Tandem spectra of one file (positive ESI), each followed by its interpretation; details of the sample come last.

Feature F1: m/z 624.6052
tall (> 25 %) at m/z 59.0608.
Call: Unassigned.

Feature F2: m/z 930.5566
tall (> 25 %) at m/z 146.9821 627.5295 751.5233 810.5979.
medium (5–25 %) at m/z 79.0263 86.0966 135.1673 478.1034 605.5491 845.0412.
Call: Not annotated.

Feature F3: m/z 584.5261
tall (> 25 %) at m/z 285.2426 [C17H33O3+] 311.2591 [C19H35O3+] 313.2737 [C19H37O3+] 339.2899 [C21H39O3+] 549.4895 [C35H65O4+].
medium (5–25 %) at m/z 57.9282 81.0702 [C6H9+] 86.9017 95.0855 [C7H11+] 97.9033 206.7721.
Call: Fragments are those of a diacylglycerol. Mass fits DG 32:1, C35H66O5, as [M+NH4]+.

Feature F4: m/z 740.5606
tall (> 25 %) at m/z 349.2743 [C22H37O3+] 363.2903 [C23H39O3+] 378.2770 [C19H41NO4P+] 392.2929 [C20H43NO4P+].
medium (5–25 %) at m/z 81.0700 [C6H9+] 93.0702 [C7H9+] 95.0857 [C7H11+] 97.0650 [C6H9O+] 107.0856 [C8H11+] 109.1015 [C8H13+] 121.1014 [C9H13+] 129.0551 [C6H9O3+] 135.1170 [C10H15+] 191.1796 [C14H23+] 205.1960 [C15H25+] 257.2264 [C19H29+] 271.2431 [C20H31+] 294.3164 [C20H40N+].
Call: Ion formula C42H79NO7P+; adduct and structure open. Confidence 0.99.

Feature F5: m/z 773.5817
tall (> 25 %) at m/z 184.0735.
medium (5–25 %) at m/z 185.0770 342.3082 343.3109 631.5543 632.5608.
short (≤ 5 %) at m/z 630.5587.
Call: Not annotated.

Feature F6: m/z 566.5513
tall (> 25 %) at m/z 264.2687 [C18H34N+].
medium (5–25 %) at m/z 252.2685 [C17H34N+] 282.2791 [C18H36NO+] 548.5408 [C36H70NO2+].
short (≤ 5 %) at m/z 236.2380 [C16H30N+].
Call: Lipid: Cer 18:1;O2/18:0 (C36H71NO3, [M+H]+).

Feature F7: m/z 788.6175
tall (> 25 %) at m/z 184.0734 [C5H15NO4P+].
Call: Ion C44H87NO8P+, likely [M+H]+ of C44H86NO8P; structure open. Confidence 0.96.

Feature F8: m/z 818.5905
tall (> 25 %) at m/z 184.0735 185.0774 186.0776 633.5825 [C41H77O4+].
medium (5–25 %) at m/z 164.0085 677.5433.
Call: Fragments are those of a phosphatidylserine. Mass fits PS 38:1, C44H84NO10P, as [M+H]+.

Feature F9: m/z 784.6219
tall (> 25 %) at m/z 184.0736 [C5H15NO4P+].
Call: Ion C45H87NO7P+, likely [M+H]+ of C45H86NO7P; structure open. Class: Glycerophospholipids. Confidence 0.93.

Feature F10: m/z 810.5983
tall (> 25 %) at m/z 146.9819 [C2H5NaO4P+] 184.0736 627.5344.
medium (5–25 %) at m/z 86.0966 [C5H12N+] 605.5480 [C37H74NaO4+] 751.5276 [C41H77NaO8P+] 810.5991 [C44H86NNaO8P+ (precursor)].
Call: Ion formula C44H86NNaO8P+; adduct and structure open. Class: Glycerophospholipids. Confidence 0.95.

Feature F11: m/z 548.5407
tall (> 25 %) at m/z 264.2688 [C18H34N+].
medium (5–25 %) at m/z 252.2686 [C17H34N+] 282.2795 [C18H36NO+] 548.5408 [C36H70NO2+ (precursor)].
Call: Lipid: Cer 18:1;O2/18:0 (C36H71NO3, [M+H-H2O]+).

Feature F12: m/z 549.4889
tall (> 25 %) at m/z 95.0856 [C7H11+] 549.4882 [C35H65O4+ (precursor)].
medium (5–25 %) at m/z 51.0253 57.0702 [C4H9+] 81.0697 [C6H9+] 83.0858 [C6H11+] 85.1016 [C6H13+] 121.1013 [C9H13+] 135.1172 [C10H15+] 233.0023 313.2746 [C19H37O3+] 525.4075.
Call: Ion formula C35H65O4+; adduct and structure open. Confidence 0.96.

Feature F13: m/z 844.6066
tall (> 25 %) at m/z 659.5981 [C43H79O4+].
medium (5–25 %) at m/z 95.0857 [C7H11+] 321.3158 [C22H41O+].
short (≤ 5 %) at m/z 83.0858 [C6H11+] 97.1014 [C7H13+] 265.2530 [C18H33O+] 352.2851 [C21H38NO3+].
Call: PS 40:2, C46H86NO10P, [M+H]+; phosphatidylserine by its class-specific fragments.

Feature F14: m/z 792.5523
tall (> 25 %) at m/z 164.0086 [C2H8NNaO4P+] 184.0735 185.0772 186.0780 651.5333.
medium (5–25 %) at m/z 120.9662 187.0812 629.5462 [C39H74NaO4+] 749.5123 [C41H75NaO8P+].
short (≤ 5 %) at m/z 341.3050 [C21H41O3+].
Call: Ion formula C43H80NNaO8P+; adduct and structure open. This ion alone may not settle the call. Confidence 0.96.

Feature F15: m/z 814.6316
tall (> 25 %) at m/z 184.0735 [C5H15NO4P+].
Call: Ion C46H89NO8P+, likely [M+H]+ of C46H88NO8P; structure open. Confidence 0.96.

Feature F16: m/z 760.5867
tall (> 25 %) at m/z 184.0736 [C5H15NO4P+].
medium (5–25 %) at m/z 185.0771.
Call: Lipid PC 34:1 (C42H82NO8P, [M+H]+); chains and positions are not fixed. Confidence 0.94.

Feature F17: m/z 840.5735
tall (> 25 %) at m/z 184.0735 207.9984 [C3H8NNaO6P+].
medium (5–25 %) at m/z 185.0774.
Call: Ion formula C44H84NNaO10P+; adduct and structure open. This ion alone may not settle the call. Confidence 0.98.

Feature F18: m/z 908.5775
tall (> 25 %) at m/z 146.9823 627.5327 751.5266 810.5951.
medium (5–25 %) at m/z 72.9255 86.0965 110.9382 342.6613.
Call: No annotation.

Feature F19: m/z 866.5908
tall (> 25 %) at m/z 184.0736 207.9986 [C3H8NNaO6P+].
medium (5–25 %) at m/z 120.9663 165.0753 [C6H13O5+] 659.5950 [C41H80NaO4+] 685.8006 746.5037.
short (≤ 5 %) at m/z 70.8945 84.0767.
Call: Lipid PS 40:2 (C46H86NO10P, [M+Na]+); chains and positions are not fixed. Confidence 0.92.

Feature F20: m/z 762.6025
tall (> 25 %) at m/z 184.0736 [C5H15NO4P+].
Call: Ion C42H85NO8P+, likely [M+H]+ of C42H84NO8P; structure open. Confidence 1.00.

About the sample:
Sample origin: Homo sapiens
Mass spectrometer: Thermo Q Exactive Orbitrap
Preparation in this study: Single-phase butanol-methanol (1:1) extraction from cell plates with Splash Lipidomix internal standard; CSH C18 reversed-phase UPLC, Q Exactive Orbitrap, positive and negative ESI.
Strain: LNCaP AI
Method: positive polarity, reversed-phase C18
Material: LNCaP AI cells
Extract: butanol-methanol (1:1)
Sample: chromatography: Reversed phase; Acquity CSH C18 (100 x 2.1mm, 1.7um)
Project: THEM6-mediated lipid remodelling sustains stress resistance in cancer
